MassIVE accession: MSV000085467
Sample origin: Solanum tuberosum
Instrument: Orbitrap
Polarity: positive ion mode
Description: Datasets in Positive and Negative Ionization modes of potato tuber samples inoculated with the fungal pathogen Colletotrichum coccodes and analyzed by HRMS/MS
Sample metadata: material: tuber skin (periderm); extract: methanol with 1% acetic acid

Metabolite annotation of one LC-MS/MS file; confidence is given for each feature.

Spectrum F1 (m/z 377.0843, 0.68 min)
377.0840 100 [C16H18NaO9+ (precursor)] | 163.0390 37 [C9H7O3+ caffeoyl acylium] | 215.0525 32 [C7H12NaO6+] | 185.0211 12 [C9H6NaO3+] | 197.0419 7 [C7H10NaO5+] |
359.0735 7 [C16H16NaO8+ (H2O lost)] | 145.0283 4 | 135.0450 2 | 179.0314 2 | 149.8214 2 |
372.3191 2 | 149.9545 2 | 73.0509 1
Identity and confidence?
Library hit: Chlorogenic Acid; C16H18O9; [M+Na]+; O=C(C=Cc1ccc(O)c(O)c1)OC1CC(O)(C(=O)O)CC(O)C1O.

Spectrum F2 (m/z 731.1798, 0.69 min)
377.0839 100 [C16H18NaO9+] | 215.0516 21 | 163.0393 15 [C9H7O3+] | 185.0212 10 [C9H6NaO3+] | 359.0720 6 |
91.9627 6 | 357.6865 3 | 307.0055 3 | 412.0480 3
Best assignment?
Composition C32H36NaO18+; not identified further.

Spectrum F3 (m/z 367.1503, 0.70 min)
188.0706 100 [C11H10NO2+] | 349.1392 95 | 146.0601 77 [C9H8NO+] | 229.0971 75 [C13H13N2O2+] | 144.0809 41 [C10H10N+] |
156.0808 40 [C11H10N+] | 332.1125 38 [C17H18NO6+ (H2O + NH3 lost)] | 130.0651 35 [C9H8N+] | 367.1503 23 [C17H23N2O7+ (precursor)] | 132.0810 19 [C9H10N+] |
258.1126 19 [C15H16NO3+] | 276.1236 19 [C15H18NO4+ (C2H5NO3 lost)] | 170.0594 16 | 168.0808 16 [C12H10N+] | 331.1282 16 |
218.0661 15 [C8H12NO6+] | 183.0913 13 [C12H11N2+] | 85.0290 13 [C4H5O2+] | 202.0861 13 [C12H12NO2+] | 118.0653 9 [C8H8N+] |
230.0812 8 [C13H12NO3+] | 271.1068 8 | 184.0755 8 [C12H10NO+] | 303.1346 6 [C16H19N2O4+ (CH2O2 + H2O lost)] | 103.0394 5 |
240.1020 5 [C15H14NO2+] | 210.0917 5 [C14H12NO+] | 182.0605 5 [C12H8NO+] | 69.0343 5 | 254.0811 4 |
220.0822 4 [C8H14NO6+] | 172.0606 4 [C7H10NO4+] | 186.0919 4 [C12H12NO+] | 180.0811 4 [C13H10N+] | 196.0766 4 [C13H10NO+] |
222.0917 3 [C15H12NO+]
What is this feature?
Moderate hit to 1-beta-D-Glucopyranosyl-L-tryptophan, c1cccc2c1c(CC(N)C(=O)O)cn2C1OC(CO)C(O)C(O)C1O; C17H22N2O7 as [M+H]+. The formula is firmer than the structure.

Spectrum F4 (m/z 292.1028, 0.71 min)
72.0816 100 [C4H10N+] | 246.0972 93 [C10H16NO6+ (CH2O2 lost)] | 192.0655 90 [C10H10NO3+] | 228.0866 90 [C10H14NO5+ (CH2O2 + H2O lost)] | 210.0761 64 [C10H12NO4+ (CH6O4 lost)] |
182.0812 28 [C9H12NO3+] | 200.0916 18 [C9H14NO4+ (C2H4O4 lost)] | 156.0291 15 [C6H6NO4+] | 274.0922 13 [C11H16NO7+ (H2O lost)] | 129.0184 12 [C5H5O4+] |
138.0189 11 [C6H4NO3+] | 168.0649 10 | 150.0191 9 [C7H4NO3+] | 164.0703 8 [C9H10NO2+] | 55.0551 7 [C4H7+] |
186.0760 7 [C8H12NO4+] | 140.0708 7 [C7H10NO2+] | 67.0186 5 [C4H3O+] | 292.1017 3 [C11H18NO8+ (precursor)]
Identity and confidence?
Composition C11H18NO8+; not identified further.

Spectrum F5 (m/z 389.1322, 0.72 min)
389.1314 100 [C17H22N2NaO7+ (precursor)] | 269.0892 13 [C13H14N2NaO3+] | 143.0315 9 [C4H8NaO4+] | 229.0018 9 | 182.0578 8 [C10H9NNaO+] |
210.0523 7 [C11H9NNaO2+] | 227.0792 7 [C11H12N2NaO2+] | 201.0607 6 | 96.0059 5 [C2H3NNaO2+] | 202.0684 5 [C6H13NNaO5+] |
291.1094 4 | 309.1202 3 [C16H18N2NaO3+ (CH4O4 lost)] | 371.1219 3 [C17H20N2NaO6+ (H2O lost)] | 214.0690 3 [C7H13NNaO5+] | 91.9702 3 |
113.0209 3 [C3H6NaO3+] | 207.0873 2 [C8H15O6+] | 81.9140 2 | 136.1472 2 | 262.7268 2 |
196.0749 2
Best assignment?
Ion C17H22N2NaO7+, likely [M+Na]+ of C17H22N2O7; structure open.
Ranked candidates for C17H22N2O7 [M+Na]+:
  O=CC(NC(Cc1c[nH]c2ccccc12)C(=O)O)C(O)C(O)C(O)CO (in silico): 0.20
  O=C(O)C(Cc1c[nH]c2ccccc12)NCC(=O)C(O)C(O)C(O)CO: 0.07
  something else: 0.73

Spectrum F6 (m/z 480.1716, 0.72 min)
85.0291 100 [C4H5O2+] | 145.0496 30 [C6H9O4+] | 121.0650 28 [C8H9O+] | 97.0290 24 [C5H5O2+] | 151.0753 23 [C9H11O2+] |
71.0500 21 [C4H7O+] | 127.0392 19 [C6H7O3+] | 129.0551 17 [C6H9O3+] | 73.0292 15 [C3H5O2+] | 187.0753 10 [C12H11O2+] |
163.0604 9 [C6H11O5+] | 69.0343 9 [C4H5O+] | 163.0393 8 [C9H7O3+] | 205.0860 7 [C12H13O3+] | 147.0650 7 [C6H11O4+] |
139.0392 6 [C7H7O3+] | 121.0287 6 [C7H5O2+] | 61.0292 6 [C2H5O2+] | 57.0343 6 [C3H5O+] | 265.1070 6 [C14H17O5+] |
169.0860 5 [C9H13O3+] | 325.1128 5 [C12H21O10+] | 109.0288 5 [C6H5O2+] | 247.0969 5 [C14H15O4+] | 91.0397 5 [C3H7O3+] |
283.0809 4 [C13H15O7+] | 115.0391 4 [C5H7O3+] | 99.0445 4 | 81.0342 3 | 301.1273 3
Identity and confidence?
Ion C19H30NO13+, likely [M+NH4]+ of C19H26O13; structure open.
Ranked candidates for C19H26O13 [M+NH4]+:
  O=C(OC1OC(CO)C(OC2OC(CO)C(O)C(O)C2O)C(O)C1O)c1ccccc1O: 0.08
  O=Cc1ccc(OC2OC(CO)C(O)C(O)C2O)c(OC2OC(CO)C(O)C(O)C2O)c1: 0.04
  O=C(OC1OC(CO)C(O)C(O)C1O)c1ccc(OC2OC(CO)C(O)C(O)C2O)cc1: 0.03
  something else: 0.85

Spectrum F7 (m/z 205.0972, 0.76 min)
188.0706 100 [C11H10NO2+ (NH3 lost)] | 146.0601 82 [C9H8NO+ (C2H5NO lost)] | 144.0808 16 [C10H10N+ (CH3NO2 lost)] | 118.0654 16 [C8H8N+ (C3H5NO2 lost)] | 159.0916 9 [C10H11N2+ (CH2O2 lost)] |
132.0809 7 [C9H10N+ (C2H3NO2 lost)] | 170.0603 5 [C11H8NO+ (H2O + NH3 lost)]
What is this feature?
Tryptophan, C11H12N2O2, [M+H]+, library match (level 2). SMILES NC(Cc1c[nH]c2ccccc12)C(=O)O The spectrum does not separate it from O=C(O)CNCc1c[nH]c2ccccc12.

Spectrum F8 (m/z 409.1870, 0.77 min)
188.0706 100 [C11H10NO2+] | 146.0601 36 [C9H8NO+] | 205.0972 34 [C11H13N2O2+] | 144.0809 6 [C10H10N+] | 159.0921 5 [C10H11N2+]
Which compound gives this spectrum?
Composition C22H25N4O4+; not identified further. Class: Indoles and derivatives.
Ranked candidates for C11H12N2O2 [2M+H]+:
  Tryptophan, NC(Cc1c[nH]c2ccccc12)C(=O)O: 0.30
  something else: 0.70

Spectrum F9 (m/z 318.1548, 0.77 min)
85.0291 100 [C4H5O2+] | 121.0650 70 [C8H9O+] | 145.0497 40 [C6H9O4+] | 127.0392 22 [C6H7O3+] | 97.0290 18 [C5H5O2+] |
187.0753 16 [C12H11O2+] | 205.0855 14 [C12H13O3+] | 69.0342 11 [C4H5O+] | 61.0293 8 [C2H5O2+] | 91.0396 8 [C3H7O3+] |
265.1075 7 | 109.0288 7 [C6H5O2+] | 163.0600 7 [C6H11O5+] | 180.0866 7 | 229.0863 7 [C14H13O3+ (H11NO4 lost)] |
81.0341 6 [C5H5O+] | 247.0970 6 [C14H15O4+ (H9NO3 lost)] | 87.0446 5 [C4H7O2+] | 159.0811 4 [C11H11O+] | 99.0442 4 [C5H7O2+] |
73.0293 4 [C3H5O2+] | 57.0343 3 [C3H5O+] | 217.0864 3 [C13H13O3+]
What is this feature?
Putatively Salidroside (C14H20O7, [M+NH4]+): OCC1OC(OCCc2ccc(O)cc2)C(O)C(O)C1O Could also be 2-[4-(2-hydroxyethyl)phenoxy]-6-(hydroxymethyl)oxane-3,4,5-triol (OCCc1ccc(OC2OC(CO)C(O)C(O)C2O)cc1).

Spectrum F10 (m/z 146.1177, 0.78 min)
86.0971 100 [C5H12N+ (C2H4O2 lost)] | 118.0654 21 | 146.1177 3 [C7H16NO2+ (precursor)]
Best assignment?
Composition C7H16NO2+; not identified further.

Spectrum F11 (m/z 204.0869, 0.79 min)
60.0453 100 [C2H6NO+] | 158.0812 35 [C7H12NO3+ (CH2O2 lost)] | 204.0863 20 [C8H14NO5+ (precursor)] | 140.0704 13 [C7H10NO2+ (CH2O2 + H2O lost)] | 72.0816 11 [C4H10N+] |
114.0554 10 [C5H8NO2+ (C3H6O3 lost)] | 96.0450 7 [C5H6NO+] | 85.0290 6 [C4H5O2+] | 126.0549 5 [C6H8NO2+ (C2H6O3 lost)] | 97.0288 5 [C5H5O2+] |
98.0602 5 [C5H8NO+] | 84.0445 3
Best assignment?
Composition C8H14NO5+; not identified further.

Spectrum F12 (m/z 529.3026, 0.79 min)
529.3021 100 [C28H41N4O6+ (precursor)] | 222.1124 93 [C12H16NO3+] | 293.1863 43 [C16H25N2O3+] | 163.0387 33 [C9H7O3+] | 291.1700 29 [C16H23N2O3+] |
220.0967 27 [C12H14NO3+] | 112.1124 23 [C7H14N+] | 129.1389 19 [C7H17N2+] | 123.0443 18 [C7H7O2+] | 192.1021 13 [C11H14NO2+] |
165.0550 12 [C9H9O3+] | 263.1755 7 [C15H23N2O2+] | 84.0814 6 [C5H10N+] | 72.0815 5 [C4H10N+] | 367.2707 4 [C19H35N4O3+] |
58.0660 4 [C3H8N+] | 155.1175 4 [C8H15N2O+] | 100.0757 4 [C5H10NO+] | 164.0712 3
Best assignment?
Ion C28H41N4O6+, likely [M+H]+ of C28H40N4O6; structure open. Class: Phenols.

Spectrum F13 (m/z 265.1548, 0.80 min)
163.0390 100 [C9H7O3+] | 123.0443 43 [C7H7O2+] | 122.0716 35 | 112.1123 34 [C7H14N+] | 129.1390 26 [C7H17N2+] |
222.1125 24 [C12H16NO3+ (C2H5N lost)] | 265.1536 18 [C14H21N2O3+ (precursor)] | 155.1179 18 [C8H15N2O+] | 145.0284 14 [C9H5O2+] | 135.0439 12 [C8H7O2+] |
164.0415 10 | 177.0556 10 [C10H9O3+ (C4H12N2 lost)] | 144.0480 9 | 229.2028 9 | 137.0600 8 [C8H9O2+] |
117.0339 7 [C8H5O+] | 72.0816 7 [C4H10N+] | 89.0393 7 [C7H5+] | 113.0715 7 [C5H9N2O+] | 84.0817 7 [C5H10N+] |
98.9756 6 | 189.0074 6 | 116.9849 5 | 58.0658 5 [C3H8N+] | 170.9978 5 |
93.8651 5
Best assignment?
Ion C14H21N2O3+, likely [M+H]+ of C14H20N2O3; structure open.
Ranked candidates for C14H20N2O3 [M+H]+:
  N-(5-aminopentyl)-3-(3,4-dihydroxyphenyl)prop-2-enamide, NCCCCCNC(=O)C=Cc1ccc(O)c(O)c1 (in silico): 0.20
  COc1ccc(C=CC(=O)NCCCCN)cc1O: 0.07
  something else: 0.73

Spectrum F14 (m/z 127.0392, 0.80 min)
109.0288 100 [C6H5O2+ (H2O lost)] | 127.0391 63 [C6H7O3+ (precursor)] | 81.0342 44 [C5H5O+ (CH2O2 lost)] | 69.0343 12 [C4H5O+ (C2H2O2 lost)] | 53.0395 8 [C4H5+ (C2H2O3 lost)] |
84.9603 7 | 99.0446 7 [C5H7O2+ (CO lost)] | 71.0500 6 [C4H7O+ (C2O2 lost)] | 55.0188 4
What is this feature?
Composition C6H7O3+; not identified further.

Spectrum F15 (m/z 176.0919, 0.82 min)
176.0921 100 [C7H14NO4+ (precursor)] | 140.0706 96 [C7H10NO2+ (2 H2O lost)] | 158.0812 61 [C7H12NO3+ (H2O lost)] | 97.0289 54 [C5H5O2+ (C2H9NO2 lost)] | 125.0025 34 |
141.0546 26 [C7H9O3+ (H2O + NH3 lost)] | 95.0496 25 [C6H7O+ (CH7NO3 lost)] | 98.0605 21 [C5H8NO+ (C2H6O3 lost)] | 105.0341 16 [C7H5O+ (H9NO3 lost)] | 116.0706 14 [C5H10NO2+ (C2H4O2 lost)] |
67.0549 13 [C5H7+] | 97.0080 13 | 122.0606 12 [C7H8NO+ (3 H2O lost)] | 158.0036 11 | 123.0444 11 [C7H7O2+ (2 H2O + NH3 lost)] |
94.0656 10 [C6H8N+ (CH6O4 lost)] | 133.0340 10 | 158.0934 9 | 113.0598 7 [C6H9O2+ (CH5NO2 lost)] | 56.9657 6 |
55.0483 6 | 126.8473 6
Identity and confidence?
Composition C7H14NO4+; not identified further.
Ranked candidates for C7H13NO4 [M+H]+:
  Calistegin B2, OC1C2CCC(O)(N2)C(O)C1O: 0.07
  3,5-dihydroxy-7-iminoheptanoic acid, N=CCC(O)CC(O)CC(=O)O: 0.06
  something else: 0.87

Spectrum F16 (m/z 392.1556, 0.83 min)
153.0546 100 [C8H9O3+] | 195.0650 46 [C10H11O4+] | 213.0756 22 [C10H13O5+] | 100.1124 13 | 167.0704 10 [C9H11O3+] |
177.0549 7 [C10H9O3+] | 149.0240 5 [C8H5O3+] | 127.0398 5 [C6H7O3+] | 272.1457 3 | 85.0293 3
Annotation?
Composition C16H26NO10+; not identified further.

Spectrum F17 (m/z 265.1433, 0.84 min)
177.0547 100 [C10H9O3+ (C5H12O lost)] | 145.0284 35 [C9H5O2+] | 105.0339 15 [C7H5O+] | 176.1073 8 | 163.0388 8 [C9H7O3+] |
72.0816 7 | 119.0859 6 [C9H11+] | 175.0759 6 [C11H11O2+ (C4H10O2 lost)] | 135.0806 6 [C9H11O+] | 84.0815 6 |
248.1279 6 | 247.1324 5 [C15H19O3+ (H2O lost)] | 95.0497 5 [C6H7O+] | 187.1121 5 [C13H15O+ (C2H6O3 lost)] | 89.1078 5 |
145.1011 4 [C11H13+] | 117.0334 4 [C8H5O+] | 205.1350 4 | 203.1066 4 | 69.0342 4 |
147.0803 3 | 161.0964 3 | 162.0913 3 | 122.0716 3 | 175.1116 3 |
105.0704 3 | 201.1276 3 | 159.1168 3 | 149.0600 3
Identity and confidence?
Ion C15H21O4+, likely [M+H]+ of C15H20O4; structure open. Class: Cinnamic acids and derivatives.
Ranked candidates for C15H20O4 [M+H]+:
  CCC(C)COC(=O)C=Cc1ccc(O)c(OC)c1: 0.09
  COc1cc(C=CC(=O)OCCC(C)C)ccc1O: 0.06
  pentyl 3-(4-hydroxy-3-methoxyphenyl)prop-2-enoate, CCCCCOC(=O)C=Cc1ccc(O)c(OC)c1: 0.03
  something else: 0.82

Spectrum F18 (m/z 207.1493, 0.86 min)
190.1226 100 [C12H16NO+ (NH3 lost)] | 72.0816 52 [C4H10N+] | 207.1492 37 [C12H19N2O+ (precursor)] | 91.0547 27 [C7H7+] | 120.0809 12 [C8H10N+ (C4H9NO lost)] |
136.0755 3 | 148.0757 3
Which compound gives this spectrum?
Ion C12H19N2O+, likely [M+H]+ of C12H18N2O; structure open.
Ranked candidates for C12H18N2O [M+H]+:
  N-(4-aminobutyl)-2-phenylacetamide, NCCCCNC(=O)Cc1ccccc1 (in silico): 0.22
  something else: 0.78
